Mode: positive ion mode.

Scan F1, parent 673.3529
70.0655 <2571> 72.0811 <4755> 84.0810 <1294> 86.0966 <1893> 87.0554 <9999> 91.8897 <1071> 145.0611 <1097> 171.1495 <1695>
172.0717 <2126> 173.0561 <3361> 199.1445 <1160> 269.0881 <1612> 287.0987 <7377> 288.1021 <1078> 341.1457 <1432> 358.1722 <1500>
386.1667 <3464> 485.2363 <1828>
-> C28H49N8O11+; most likely C28H48N8O11 as [M+H]+. No structure assigned. Class: Carboxylic acids and derivatives. Confidence 0.91. RT = 2.2 min.
Peaks: 485.2363: C20H33N6O8+ | 199.1445: C10H19N2O2+ | 173.0561: C6H9N2O4+ | 172.0717: C6H10N3O3+ | 171.1495: C9H19N2O+ | 145.0611: C5H9N2O3+ | 87.0554: C3H7N2O+ | 86.0966: C5H12N+ | 84.0810: C5H10N+ | 72.0811: C4H10N+ | 70.0655: C4H8N+

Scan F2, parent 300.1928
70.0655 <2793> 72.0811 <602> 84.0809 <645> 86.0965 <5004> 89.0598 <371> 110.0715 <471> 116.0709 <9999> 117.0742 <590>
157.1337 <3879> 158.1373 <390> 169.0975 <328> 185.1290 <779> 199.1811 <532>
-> C14H26N3O4+; most likely C14H25N3O4 as [M+H]+. No structure assigned. Class: Carboxylic acids and derivatives. Confidence 0.97. RT = 1.7 min.
Peaks: 199.1811: C11H23N2O+ | 185.1290: C9H17N2O2+ | 157.1337: C8H17N2O+ | 116.0709: C5H10NO2+ | 110.0715: C5H8N3+ | 86.0965: C5H12N+ | 84.0809: C5H10N+ | 72.0811: C4H10N+ | 70.0655: C4H8N+
Possible structures for C14H25N3O4 [M+H]+ (probability): Ala-Ile-Pro, CCC(C)C(NC(=O)C(C)N)C(=O)N1CCCC1C(=O)O: 11% | Ala-Leu-Pro, CC(C)CC(NC(=O)C(C)N)C(=O)N1CCCC1C(=O)O: 9% | other: 80%

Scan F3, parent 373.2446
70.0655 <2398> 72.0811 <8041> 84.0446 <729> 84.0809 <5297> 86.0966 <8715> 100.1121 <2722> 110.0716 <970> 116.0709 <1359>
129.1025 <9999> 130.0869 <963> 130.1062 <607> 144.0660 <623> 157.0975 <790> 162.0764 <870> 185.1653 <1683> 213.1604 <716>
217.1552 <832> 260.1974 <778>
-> C17H33N4O5+; most likely C17H32N4O5 as [M+H]+. No structure assigned. Confidence 0.93. RT = 2.2 min.
Peaks: 260.1974: C12H26N3O3+ | 217.1552: C10H21N2O3+ | 213.1604: C11H21N2O2+ | 185.1653: C10H21N2O+ | 162.0764: C6H12NO4+ | 157.0975: C7H13N2O2+ | 144.0660: C6H10NO3+ | 130.0869: C6H12NO2+ | 129.1025: C6H13N2O+ | 116.0709: C5H10NO2+ | 110.0716: C5H8N3+ | 100.1121: C6H14N+ | 86.0966: C5H12N+ | 84.0809: C5H10N+ | 84.0446: C4H6NO+ | 72.0811: C4H10N+ | 70.0655: C4H8N+

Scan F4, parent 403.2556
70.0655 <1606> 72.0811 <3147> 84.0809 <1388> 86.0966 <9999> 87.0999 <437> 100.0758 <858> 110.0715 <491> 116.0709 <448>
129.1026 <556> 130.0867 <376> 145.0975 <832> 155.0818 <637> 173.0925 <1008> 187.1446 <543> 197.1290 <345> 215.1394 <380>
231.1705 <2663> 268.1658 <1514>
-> C18H35N4O6+; most likely C18H34N4O6 as [M+H]+. No structure assigned. Confidence 0.96. RT = 2.3 min.
Peaks: 268.1658: C13H22N3O3+ | 231.1705: C11H23N2O3+ | 187.1446: C9H19N2O2+ | 173.0925: C7H13N2O3+ | 155.0818: C7H11N2O2+ | 145.0975: C6H13N2O2+ | 129.1026: C6H13N2O+ | 116.0709: C5H10NO2+ | 110.0715: C5H8N3+ | 100.0758: C5H10NO+ | 86.0966: C5H12N+ | 84.0809: C5H10N+ | 72.0811: C4H10N+ | 70.0655: C4H8N+

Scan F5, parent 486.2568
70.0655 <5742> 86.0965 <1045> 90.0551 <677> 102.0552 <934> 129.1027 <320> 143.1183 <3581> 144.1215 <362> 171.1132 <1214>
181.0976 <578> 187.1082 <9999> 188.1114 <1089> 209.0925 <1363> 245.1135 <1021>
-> Ion formula C21H36N5O8+; adduct and structure open. Confidence 0.99. RT = 1.5 min.
Peaks: 245.1135: C10H17N2O5+ | 209.0925: C10H13N2O3+ | 187.1082: C8H15N2O3+ | 181.0976: C9H13N2O2+ | 171.1132: C8H15N2O2+ | 143.1183: C7H15N2O+ | 102.0552: C4H8NO2+ | 90.0551: C3H8NO2+ | 86.0965: C5H12N+ | 70.0655: C4H8N+

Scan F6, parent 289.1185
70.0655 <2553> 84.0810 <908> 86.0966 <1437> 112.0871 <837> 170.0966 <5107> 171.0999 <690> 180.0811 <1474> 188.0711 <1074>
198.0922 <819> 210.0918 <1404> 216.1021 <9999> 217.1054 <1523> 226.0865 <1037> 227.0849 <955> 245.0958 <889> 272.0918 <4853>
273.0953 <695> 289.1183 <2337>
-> C15H17N2O4+; most likely C15H16N2O4 as [M+H]+. No structure assigned. Class: Harmala alkaloids. Confidence 0.96. RT = 2.3 min.
Peaks: 289.1183: C15H17N2O4+ precursor | 272.0918: C15H14NO4+ (loss of NH3) | 226.0865: C14H12NO2+ (loss of CH5NO2) | 216.1021: C13H14NO2+ (loss of C2H3NO2) | 210.0918: C14H12NO+ (loss of CH5NO3) | 198.0922: C13H12NO+ (loss of C2H5NO3) | 188.0711: C11H10NO2+ | 180.0811: C13H10N+ | 170.0966: C12H12N+ | 86.0966: C5H12N+ | 84.0810: C5H10N+ | 70.0655: C4H8N+
Possible structures for C15H16N2O4 [M+H]+ (probability): O=C(O)CCC1NC(C(=O)O)Cc2c1[nH]c1ccccc21: 50% | O=C(O)CCC1(C(=O)O)NCCc2c1[nH]c1ccccc21: 5% | other: 45%

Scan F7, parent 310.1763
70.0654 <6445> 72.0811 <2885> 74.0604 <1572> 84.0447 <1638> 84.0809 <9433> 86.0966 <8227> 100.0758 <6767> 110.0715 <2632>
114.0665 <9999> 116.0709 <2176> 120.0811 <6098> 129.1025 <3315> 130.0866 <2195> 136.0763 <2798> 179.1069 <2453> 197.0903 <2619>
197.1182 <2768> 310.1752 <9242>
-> C15H24N3O4+ fits the precursor and fragments; [M+H]+ of C15H23N3O4. Structure not assigned. RT = 2.2 min.
Peaks: 310.1752: C15H24N3O4+ precursor | 197.1182: C11H17O3+ | 179.1069: C11H15O2+ | 136.0763: C8H10NO+ | 130.0866: C6H12NO2+ | 129.1025: C6H13N2O+ | 120.0811: C8H10N+ | 114.0665: C4H8N3O+ | 110.0715: C5H8N3+ | 100.0758: C5H10NO+ | 86.0966: C5H12N+ | 84.0809: C5H10N+ | 84.0447: C4H6NO+ | 74.0604: C3H8NO+ | 72.0811: C4H10N+ | 70.0654: C4H8N+

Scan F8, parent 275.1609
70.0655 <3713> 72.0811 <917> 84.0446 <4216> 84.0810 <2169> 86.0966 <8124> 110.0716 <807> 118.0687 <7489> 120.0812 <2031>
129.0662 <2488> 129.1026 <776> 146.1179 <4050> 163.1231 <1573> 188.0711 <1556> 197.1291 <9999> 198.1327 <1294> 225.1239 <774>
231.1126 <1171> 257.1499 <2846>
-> C12H23N2O5+; most likely C12H22N2O5 as [M+H]+. No structure assigned. Class: Carboxylic acids and derivatives. Confidence 0.95. RT = 2.1 min.
Peaks: 257.1499: C12H21N2O4+ (loss of H2O) | 225.1239: C11H17N2O3+ (loss of CH6O2) | 197.1291: C10H17N2O2+ (loss of C2H6O3) | 163.1231: C10H15N2+ | 146.1179: C7H16NO2+ | 129.1026: C6H13N2O+ | 129.0662: C5H9N2O2+ | 120.0812: C8H10N+ | 86.0966: C5H12N+ | 84.0810: C5H10N+ | 84.0446: C4H6NO+ | 72.0811: C4H10N+ | 70.0655: C4H8N+
Possible structures for C12H22N2O5 [M+H]+ (probability): COC(=O)C(CC(C)C)NC(=O)C(N)CCC(=O)O (in silico): 18% | other: 82%

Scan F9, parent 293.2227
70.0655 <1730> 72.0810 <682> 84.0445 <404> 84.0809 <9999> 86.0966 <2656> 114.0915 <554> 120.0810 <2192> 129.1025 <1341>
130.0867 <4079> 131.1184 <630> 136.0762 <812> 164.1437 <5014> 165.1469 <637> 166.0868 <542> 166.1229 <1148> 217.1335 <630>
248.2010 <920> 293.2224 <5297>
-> Ion formula C17H29N2O2+; adduct and structure open. Class: Carboxylic acids and derivatives. Confidence 0.95. RT = 1.9 min.
Peaks: 293.2224: C17H29N2O2+ precursor | 248.2010: C16H26NO+ (loss of CH3NO) | 166.1229: C10H16NO+ | 166.0868: C9H12NO2+ | 164.1437: C11H18N+ | 136.0762: C8H10NO+ | 131.1184: C6H15N2O+ | 130.0867: C6H12NO2+ | 129.1025: C6H13N2O+ | 120.0810: C8H10N+ | 114.0915: C6H12NO+ | 86.0966: C5H12N+ | 84.0809: C5H10N+ | 84.0445: C4H6NO+ | 72.0810: C4H10N+ | 70.0655: C4H8N+

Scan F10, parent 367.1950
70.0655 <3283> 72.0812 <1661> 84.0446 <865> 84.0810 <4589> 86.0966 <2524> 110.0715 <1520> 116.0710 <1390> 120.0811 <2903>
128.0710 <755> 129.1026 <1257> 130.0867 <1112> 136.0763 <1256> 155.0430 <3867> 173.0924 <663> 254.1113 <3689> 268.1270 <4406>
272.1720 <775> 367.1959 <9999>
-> C15H28N4NaO5+; most likely C15H28N4O5 as [M+Na]+. No structure assigned. Confidence 0.93. RT = 2.1 min.
Peaks: 367.1959: C15H28N4NaO5+ precursor | 268.1270: C10H19N3NaO4+ (loss of C5H9NO) | 254.1113: C9H17N3NaO4+ | 173.0924: C7H13N2O3+ | 155.0430: C4H8N2NaO3+ | 136.0763: C8H10NO+ | 130.0867: C6H12NO2+ | 129.1026: C6H13N2O+ | 128.0710: C6H10NO2+ | 120.0811: C8H10N+ | 116.0710: C5H10NO2+ | 110.0715: C5H8N3+ | 86.0966: C5H12N+ | 84.0810: C5H10N+ | 84.0446: C4H6NO+ | 72.0812: C4H10N+ | 70.0655: C4H8N+

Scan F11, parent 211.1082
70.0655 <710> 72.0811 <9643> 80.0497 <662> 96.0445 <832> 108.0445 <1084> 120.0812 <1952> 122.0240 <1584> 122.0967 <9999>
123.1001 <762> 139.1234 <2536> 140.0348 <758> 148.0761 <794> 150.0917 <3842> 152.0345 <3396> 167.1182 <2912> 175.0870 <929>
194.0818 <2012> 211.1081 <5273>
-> C10H15N2O3+; most likely C10H14N2O3 as [M+H]+. No structure assigned. Confidence 0.91. RT = 1.5 min.
Peaks: 211.1081: C10H15N2O3+ precursor | 194.0818: C10H12NO3+ (loss of NH3) | 175.0870: C10H11N2O+ (loss of 2 H2O) | 167.1182: C9H15N2O+ (loss of CO2) | 152.0345: C7H6NO3+ (loss of C3H9N) | 150.0917: C9H12NO+ (loss of CH3NO2) | 148.0761: C9H10NO+ (loss of CH5NO2) | 140.0348: C6H6NO3+ (loss of C4H9N) | 139.1234: C8H15N2+ (loss of C2O3) | 122.0967: C8H12N+ (loss of C2H3NO3) | 122.0240: C6H4NO2+ (loss of C4H11NO) | 120.0812: C8H10N+ (loss of C2H5NO3) | 108.0445: C6H6NO+ | 96.0445: C5H6NO+ | 80.0497: C5H6N+ | 72.0811: C4H10N+ | 70.0655: C4H8N+
Possible structures for C10H14N2O3 [M+H]+ (probability): NCCCCn1c(C=O)ccc1C(=O)O (in silico): 12% | other: 88%

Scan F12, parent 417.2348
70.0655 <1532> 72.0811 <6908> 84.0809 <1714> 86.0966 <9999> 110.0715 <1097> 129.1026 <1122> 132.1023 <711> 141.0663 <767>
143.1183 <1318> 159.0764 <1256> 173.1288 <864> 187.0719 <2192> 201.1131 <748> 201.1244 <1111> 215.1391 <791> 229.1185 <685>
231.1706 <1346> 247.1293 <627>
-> C18H33N4O7+; most likely C18H32N4O7 as [M+H]+. No structure assigned. Confidence 0.97. RT = 2.2 min.
Peaks: 247.1293: C10H19N2O5+ | 231.1706: C11H23N2O3+ | 229.1185: C10H17N2O4+ | 215.1391: C10H19N2O3+ | 201.1244: C9H17N2O3+ | 187.0719: C7H11N2O4+ | 173.1288: C8H17N2O2+ | 159.0764: C6H11N2O3+ | 143.1183: C7H15N2O+ | 141.0663: C6H9N2O2+ | 132.1023: C6H14NO2+ | 129.1026: C6H13N2O+ | 110.0715: C5H8N3+ | 86.0966: C5H12N+ | 84.0809: C5H10N+ | 72.0811: C4H10N+ | 70.0655: C4H8N+

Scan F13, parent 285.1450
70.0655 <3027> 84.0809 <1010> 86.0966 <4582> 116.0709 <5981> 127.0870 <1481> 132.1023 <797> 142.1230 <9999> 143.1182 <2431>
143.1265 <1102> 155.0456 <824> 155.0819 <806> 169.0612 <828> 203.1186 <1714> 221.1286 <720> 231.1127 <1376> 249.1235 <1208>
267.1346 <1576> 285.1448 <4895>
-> Best ion formula, uncertain: C13H21N2O5+. Confidence 0.82. RT = 1.5 min.
Peaks: 285.1448: C13H21N2O5+ precursor | 267.1346: C13H19N2O4+ (loss of H2O) | 249.1235: C13H17N2O3+ (loss of 2 H2O) | 231.1127: C13H15N2O2+ (loss of 3 H2O) | 221.1286: C12H17N2O2+ (loss of CH2O2 + H2O) | 203.1186: C12H15N2O+ (loss of CH6O4) | 169.0612: C7H9N2O3+ | 155.0819: C7H11N2O2+ | 155.0456: C6H7N2O3+ | 143.1182: C7H15N2O+ | 142.1230: C8H16NO+ | 132.1023: C6H14NO2+ | 127.0870: C6H11N2O+ | 116.0709: C5H10NO2+ | 86.0966: C5H12N+ | 84.0809: C5H10N+ | 70.0655: C4H8N+

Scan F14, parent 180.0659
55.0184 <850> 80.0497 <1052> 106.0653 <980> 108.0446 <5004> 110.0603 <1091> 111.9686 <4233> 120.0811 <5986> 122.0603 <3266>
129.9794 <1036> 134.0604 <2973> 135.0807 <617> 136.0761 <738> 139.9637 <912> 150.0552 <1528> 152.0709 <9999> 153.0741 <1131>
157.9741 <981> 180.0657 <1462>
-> Best ion formula, uncertain: C9H10NO3+. Confidence 0.77. RT = 1.6 min.
Peaks: 180.0657: C9H10NO3+ precursor | 152.0709: C8H10NO2+ (loss of CO) | 150.0552: C8H8NO2+ (loss of CH2O) | 136.0761: C8H10NO+ (loss of CO2) | 134.0604: C8H8NO+ (loss of CH2O2) | 122.0603: C7H8NO+ (loss of C2H2O2) | 110.0603: C6H8NO+ (loss of C3H2O2) | 108.0446: C6H6NO+ (loss of C3H4O2) | 106.0653: C7H8N+ (loss of C2H2O3) | 80.0497: C5H6N+ | 55.0184: C3H3O+
Possible structures for C9H9NO3 [M+H]+ (probability): CC1C(=O)OCc2ccc(C=O)n21: 22% | other: 78%

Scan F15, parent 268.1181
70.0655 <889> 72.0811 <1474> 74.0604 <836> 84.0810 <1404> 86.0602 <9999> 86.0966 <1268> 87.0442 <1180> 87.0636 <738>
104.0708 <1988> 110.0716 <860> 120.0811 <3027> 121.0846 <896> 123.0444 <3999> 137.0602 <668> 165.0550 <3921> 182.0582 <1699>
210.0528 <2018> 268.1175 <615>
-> C13H18NO5+; most likely C13H17NO5 as [M+H]+. No structure assigned. Class: Carboxylic acids and derivatives. Confidence 0.92. RT = 1.5 min.
Peaks: 268.1175: C13H18NO5+ precursor | 210.0528: C10H10O5+• | 182.0582: C9H10O4+• | 165.0550: C9H9O3+ | 137.0602: C8H9O2+ | 123.0444: C7H7O2+ | 120.0811: C8H10N+ | 104.0708: C4H10NO2+ | 87.0442: C4H7O2+ | 86.0966: C5H12N+ | 86.0602: C4H8NO+ | 84.0810: C5H10N+ | 74.0604: C3H8NO+ | 72.0811: C4H10N+ | 70.0655: C4H8N+
Possible structures for C13H17NO5 [M+H]+ (probability): O=C(O)CCCNC(=O)CCc1ccc(O)c(O)c1 (in silico): 22% | other: 78%

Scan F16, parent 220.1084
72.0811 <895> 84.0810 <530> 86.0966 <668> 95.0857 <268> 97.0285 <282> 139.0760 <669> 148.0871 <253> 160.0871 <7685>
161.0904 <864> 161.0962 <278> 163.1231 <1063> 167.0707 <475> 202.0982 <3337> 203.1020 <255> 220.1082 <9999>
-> C11H14N3O2+; most likely C11H13N3O2 as [M+H]+. No structure assigned. Confidence 0.89. RT = 2.0 min.
Peaks: 220.1082: C11H14N3O2+ precursor | 202.0982: C11H12N3O+ (loss of H2O) | 160.0871: C9H10N3+ (loss of C2H4O2) | 139.0760: C8H11O2+ (loss of C3H3N3) | 84.0810: C5H10N+ | 72.0811: C4H10N+

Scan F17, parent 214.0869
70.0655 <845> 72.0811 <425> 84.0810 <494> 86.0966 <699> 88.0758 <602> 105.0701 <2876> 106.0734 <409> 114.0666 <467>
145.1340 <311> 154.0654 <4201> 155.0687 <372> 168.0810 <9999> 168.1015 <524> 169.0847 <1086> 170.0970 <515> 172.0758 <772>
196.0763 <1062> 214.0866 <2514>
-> Best ion formula, uncertain: C13H12NO2+. Confidence 0.55. RT = 2.3 min.
Peaks: 214.0866: C13H12NO2+ precursor | 196.0763: C13H10NO+ (loss of H2O) | 172.0758: C11H10NO+ (loss of C2H2O) | 170.0970: C12H12N+ (loss of CO2) | 168.0810: C12H10N+ (loss of CH2O2) | 154.0654: C11H8N+ (loss of C2H4O2) | 105.0701: C8H9+

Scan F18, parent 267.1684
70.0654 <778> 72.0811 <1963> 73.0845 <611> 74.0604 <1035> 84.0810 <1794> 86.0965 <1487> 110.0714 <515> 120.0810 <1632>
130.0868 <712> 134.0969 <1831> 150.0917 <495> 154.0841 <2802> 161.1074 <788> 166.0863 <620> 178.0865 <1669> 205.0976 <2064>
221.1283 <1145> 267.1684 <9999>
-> Ion formula C12H24N2NaO3+; adduct and structure open. Confidence 0.91. RT = 2.1 min.
Peaks: 267.1684: C12H24N2NaO3+ precursor | 166.0863: C9H12NO2+ | 161.1074: C10H13N2+ | 154.0841: C6H13NNaO2+ | 150.0917: C9H12NO+ | 134.0969: C9H12N+ | 130.0868: C6H12NO2+ | 120.0810: C8H10N+ | 86.0965: C5H12N+ | 84.0810: C5H10N+ | 74.0604: C3H8NO+ | 72.0811: C4H10N+ | 70.0654: C4H8N+
Possible structures for C12H24N2O3 [M+Na]+ (probability): Leucylleucine, CC(C)CC(N)C(=O)NC(CC(C)C)C(=O)O: 9% | H-Ile-Leu-OH, CCC(C)C(N)C(=O)NC(CC(C)C)C(=O)O: 6% | Isoleucylisoleucine, CCC(C)C(N)C(=O)NC(C(=O)O)C(C)CC: 5% | other: 80%

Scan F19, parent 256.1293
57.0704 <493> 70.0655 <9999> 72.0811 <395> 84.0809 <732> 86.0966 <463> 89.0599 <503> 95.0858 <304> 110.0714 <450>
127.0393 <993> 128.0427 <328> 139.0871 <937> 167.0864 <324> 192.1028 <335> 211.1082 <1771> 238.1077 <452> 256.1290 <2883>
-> Ion formula C11H18N3O4+; adduct and structure open. Confidence 0.90. RT = 1.7 min.
Peaks: 256.1290: C11H18N3O4+ precursor | 211.1082: C10H15N2O3+ (loss of CH3NO) | 139.0871: C7H11N2O+ | 127.0393: C6H7O3+ | 110.0714: C5H8N3+ | 89.0599: C4H9O2+ | 86.0966: C5H12N+ | 84.0809: C5H10N+ | 70.0655: C4H8N+ | 57.0704: C4H9+

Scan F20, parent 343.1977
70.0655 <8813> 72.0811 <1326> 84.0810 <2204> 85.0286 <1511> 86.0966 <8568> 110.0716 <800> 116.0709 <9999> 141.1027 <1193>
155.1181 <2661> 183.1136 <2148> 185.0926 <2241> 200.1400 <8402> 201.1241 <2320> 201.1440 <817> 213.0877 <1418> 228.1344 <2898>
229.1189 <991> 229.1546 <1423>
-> C15H27N4O5+; most likely C15H26N4O5 as [M+H]+. No structure assigned. Class: Carboxylic acids and derivatives. Confidence 0.97. RT = 1.6 min.
Peaks: 229.1546: C11H21N2O3+ | 229.1189: C10H17N2O4+ | 228.1344: C10H18N3O3+ | 213.0877: C9H13N2O4+ | 201.1241: C9H17N2O3+ | 200.1400: C9H18N3O2+ | 185.0926: C8H13N2O3+ | 183.1136: C9H15N2O2+ | 155.1181: C8H15N2O+ | 141.1027: C7H13N2O+ | 116.0709: C5H10NO2+ | 110.0716: C5H8N3+ | 86.0966: C5H12N+ | 85.0286: C4H5O2+ | 84.0810: C5H10N+ | 72.0811: C4H10N+ | 70.0655: C4H8N+
Possible structures for C15H26N4O5 [M+H]+ (probability): Asn-Ile-Pro, CCC(C)C(NC(=O)C(N)CC(N)=O)C(=O)N1CCCC1C(=O)O: 12% | Asn-Leu-Pro, CC(C)CC(NC(=O)C(N)CC(N)=O)C(=O)N1CCCC1C(=O)O: 6% | other: 82%

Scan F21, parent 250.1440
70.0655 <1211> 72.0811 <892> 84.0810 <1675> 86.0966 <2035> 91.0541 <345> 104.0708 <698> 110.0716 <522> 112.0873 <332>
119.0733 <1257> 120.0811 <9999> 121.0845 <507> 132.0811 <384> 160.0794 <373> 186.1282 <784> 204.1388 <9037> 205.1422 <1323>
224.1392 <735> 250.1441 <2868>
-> Ion formula C14H20NO3+; adduct and structure open. Class: Carboxylic acids and derivatives. Confidence 1.00. RT = 2.2 min.
Peaks: 250.1441: C14H20NO3+ precursor | 204.1388: C13H18NO+ (loss of CH2O2) | 186.1282: C13H16N+ (loss of CH2O2 + H2O) | 120.0811: C8H10N+ | 119.0733: C8H9N+• | 104.0708: C4H10NO2+ | 86.0966: C5H12N+ | 84.0810: C5H10N+ | 72.0811: C4H10N+ | 70.0655: C4H8N+

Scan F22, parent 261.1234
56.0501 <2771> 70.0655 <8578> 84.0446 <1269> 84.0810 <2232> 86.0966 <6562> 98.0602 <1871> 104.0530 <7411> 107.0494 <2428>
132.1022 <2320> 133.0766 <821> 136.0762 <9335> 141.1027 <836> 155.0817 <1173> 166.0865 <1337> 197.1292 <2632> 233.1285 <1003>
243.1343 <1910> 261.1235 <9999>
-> cyclo(tyrosyl-prolyl), O=C1NC(Cc2ccc(O)cc2)C(=O)N2CCCC12 or a close isomer (C14H16N2O3, [M+H]+). Class: Carboxylic acids and derivatives. Confidence 1.00. RT = 1.7 min.
Peaks: 261.1235: C14H17N2O3+ precursor | 233.1285: C13H17N2O2+ (loss of CO) | 166.0865: C9H12NO2+ (loss of C5H5NO) | 155.0817: C7H11N2O2+ | 141.1027: C7H13N2O+ | 136.0762: C8H10NO+ | 133.0766: C8H9N2+ | 107.0494: C7H7O+ | 98.0602: C5H8NO+ | 86.0966: C5H12N+ | 84.0810: C5H10N+ | 84.0446: C4H6NO+ | 70.0655: C4H8N+ | 56.0501: C3H6N+
Possible structures for C14H16N2O3 [M+H]+ (probability): cyclo(tyrosyl-prolyl), O=C1NC(Cc2ccc(O)cc2)C(=O)N2CCCC12: 100% | other: 0%

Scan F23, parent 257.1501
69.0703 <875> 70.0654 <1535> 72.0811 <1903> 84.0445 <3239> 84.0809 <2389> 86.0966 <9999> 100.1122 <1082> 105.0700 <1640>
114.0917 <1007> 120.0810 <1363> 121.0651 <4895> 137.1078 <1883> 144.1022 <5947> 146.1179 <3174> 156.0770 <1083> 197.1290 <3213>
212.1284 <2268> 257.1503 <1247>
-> Best ion formula, uncertain: C12H21N2O4+. This ion alone may not settle the call. Confidence 0.69. RT = 2.2 min.
Peaks: 257.1503: C12H21N2O4+ precursor | 212.1284: C11H18NO3+ (loss of CH3NO) | 197.1290: C10H17N2O2+ (loss of C2H4O2) | 146.1179: C7H16NO2+ | 144.1022: C7H14NO2+ | 137.1078: C8H13N2+ | 121.0651: C8H9O+ | 120.0810: C8H10N+ | 114.0917: C6H12NO+ | 105.0700: C8H9+ | 100.1122: C6H14N+ | 86.0966: C5H12N+ | 84.0809: C5H10N+ | 84.0445: C4H6NO+ | 72.0811: C4H10N+ | 70.0654: C4H8N+ | 69.0703: C5H9+

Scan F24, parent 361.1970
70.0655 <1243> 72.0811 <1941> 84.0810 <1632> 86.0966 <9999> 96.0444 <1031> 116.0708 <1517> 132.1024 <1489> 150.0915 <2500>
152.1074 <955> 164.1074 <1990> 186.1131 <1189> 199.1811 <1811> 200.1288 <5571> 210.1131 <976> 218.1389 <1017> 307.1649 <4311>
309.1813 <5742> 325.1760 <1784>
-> C16H29N2O7+; most likely C16H28N2O7 as [M+H]+. No structure assigned. Confidence 0.78. RT = 1.4 min.
Peaks: 325.1760: C16H25N2O5+ (loss of 2 H2O) | 307.1649: C16H23N2O4+ (loss of 3 H2O) | 218.1389: C10H20NO4+ | 210.1131: C11H16NO3+ | 200.1288: C10H18NO3+ | 199.1811: C11H23N2O+ | 186.1131: C9H16NO3+ | 164.1074: C10H14NO+ | 152.1074: C9H14NO+ | 150.0915: C9H12NO+ | 132.1024: C6H14NO2+ | 116.0708: C5H10NO2+ | 96.0444: C5H6NO+ | 86.0966: C5H12N+ | 84.0810: C5H10N+ | 72.0811: C4H10N+ | 70.0655: C4H8N+

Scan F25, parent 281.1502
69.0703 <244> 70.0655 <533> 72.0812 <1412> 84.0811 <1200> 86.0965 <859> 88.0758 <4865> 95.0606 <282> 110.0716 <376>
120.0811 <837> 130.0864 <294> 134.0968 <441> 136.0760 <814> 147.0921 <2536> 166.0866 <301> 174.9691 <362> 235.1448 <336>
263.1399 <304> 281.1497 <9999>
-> C14H21N2O4+; most likely C14H20N2O4 as [M+H]+. No structure assigned. Class: Carboxylic acids and derivatives. Confidence 0.94. RT = 1.4 min.
Peaks: 281.1497: C14H21N2O4+ precursor | 263.1399: C14H19N2O3+ (loss of H2O) | 235.1448: C13H19N2O2+ (loss of CH2O2) | 166.0866: C9H12NO2+ | 147.0921: C9H11N2+ | 136.0760: C8H10NO+ | 134.0968: C9H12N+ | 130.0864: C6H12NO2+ | 120.0811: C8H10N+ | 95.0606: C5H7N2+ | 88.0758: C4H10NO+ | 86.0965: C5H12N+ | 84.0811: C5H10N+ | 72.0812: C4H10N+ | 70.0655: C4H8N+ | 69.0703: C5H9+
Possible structures for C14H20N2O4 [M+H]+ (probability): CNC(C(=O)NC(Cc1ccccc1)C(=O)O)C(C)O (in silico): 13% | other: 87%

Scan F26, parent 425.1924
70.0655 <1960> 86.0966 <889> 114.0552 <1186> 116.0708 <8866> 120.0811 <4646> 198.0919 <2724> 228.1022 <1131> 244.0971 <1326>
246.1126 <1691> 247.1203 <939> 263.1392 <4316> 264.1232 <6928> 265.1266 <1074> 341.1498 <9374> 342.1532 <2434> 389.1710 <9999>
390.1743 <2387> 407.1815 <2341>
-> C20H29N2O8+; most likely C20H28N2O8 as [M+H]+. No structure assigned. Class: Carboxylic acids and derivatives. Confidence 0.95. RT = 2.3 min.
Peaks: 407.1815: C20H27N2O7+ (loss of H2O) | 389.1710: C20H25N2O6+ (loss of 2 H2O) | 341.1498: C19H21N2O4+ (loss of CH8O4) | 264.1232: C14H18NO4+ | 263.1392: C14H19N2O3+ | 246.1126: C14H16NO3+ | 244.0971: C14H14NO3+ | 228.1022: C14H14NO2+ | 198.0919: C13H12NO+ | 120.0811: C8H10N+ | 116.0708: C5H10NO2+ | 114.0552: C5H8NO2+ | 86.0966: C5H12N+ | 70.0655: C4H8N+
Possible structures for C20H28N2O8 [M+H]+ (probability): O=C(CNC(Cc1ccccc1)C(=O)N1CCCC1C(=O)O)C(O)C(O)C(O)CO (in silico): 13% | O=C(O)C1CCCN1C(=O)C(Cc1ccccc1)NCC1(O)OC(CO)C(O)C1O (in silico): 4% | other: 83%

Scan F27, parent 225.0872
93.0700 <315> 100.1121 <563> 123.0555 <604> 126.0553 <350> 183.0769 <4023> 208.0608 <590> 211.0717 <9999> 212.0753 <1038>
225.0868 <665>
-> C10H13N2O4+; most likely C10H12N2O4 as [M+H]+. No structure assigned. Confidence 0.93. RT = 1.9 min.
Peaks: 225.0868: C10H13N2O4+ precursor | 211.0717: C9H11N2O4+ (loss of CH2) | 208.0608: C10H10NO4+ (loss of NH3) | 183.0769: C8H11N2O3+ (loss of C2H2O) | 123.0555: C6H7N2O+

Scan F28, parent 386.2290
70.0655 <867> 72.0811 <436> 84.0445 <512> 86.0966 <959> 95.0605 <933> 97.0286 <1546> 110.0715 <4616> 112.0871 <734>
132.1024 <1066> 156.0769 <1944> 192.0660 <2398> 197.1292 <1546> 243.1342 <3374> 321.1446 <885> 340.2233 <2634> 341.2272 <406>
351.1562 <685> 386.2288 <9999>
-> C18H32N3O6+; most likely C18H31N3O6 as [M+H]+. No structure assigned. Confidence 0.77. RT = 1.8 min.
Peaks: 386.2288: C18H32N3O6+ precursor | 340.2233: C17H30N3O4+ (loss of CH2O2) | 243.1342: C11H19N2O4+ | 197.1292: C10H17N2O2+ | 192.0660: C10H10NO3+ | 156.0769: C6H10N3O2+ | 132.1024: C6H14NO2+ | 112.0871: C5H10N3+ | 110.0715: C5H8N3+ | 97.0286: C5H5O2+ | 95.0605: C5H7N2+ | 86.0966: C5H12N+ | 84.0445: C4H6NO+ | 72.0811: C4H10N+ | 70.0655: C4H8N+

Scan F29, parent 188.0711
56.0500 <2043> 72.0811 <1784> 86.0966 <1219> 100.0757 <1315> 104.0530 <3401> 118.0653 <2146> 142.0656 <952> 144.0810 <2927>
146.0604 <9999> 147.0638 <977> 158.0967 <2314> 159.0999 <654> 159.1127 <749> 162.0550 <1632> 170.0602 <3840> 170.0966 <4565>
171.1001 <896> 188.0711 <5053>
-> Ion formula C11H10NO2+; adduct and structure open. Possibly formed in the source. Confidence 0.99. RT = 2.0 min.
Peaks: 188.0711: C11H10NO2+ precursor | 170.0602: C11H8NO+ (loss of H2O) | 162.0550: C9H8NO2+ (loss of C2H2) | 146.0604: C9H8NO+ (loss of C2H2O) | 144.0810: C10H10N+ (loss of CO2) | 142.0656: C10H8N+ (loss of CH2O2) | 118.0653: C8H8N+ (loss of C3H2O2) | 56.0500: C3H6N+

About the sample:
Organism or sample type: Homo sapiens
Instrument: Q Exactive
Preparation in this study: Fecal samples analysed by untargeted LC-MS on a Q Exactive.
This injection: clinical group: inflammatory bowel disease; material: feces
Data set: IBD Stool Samples Metabolomics
Tags: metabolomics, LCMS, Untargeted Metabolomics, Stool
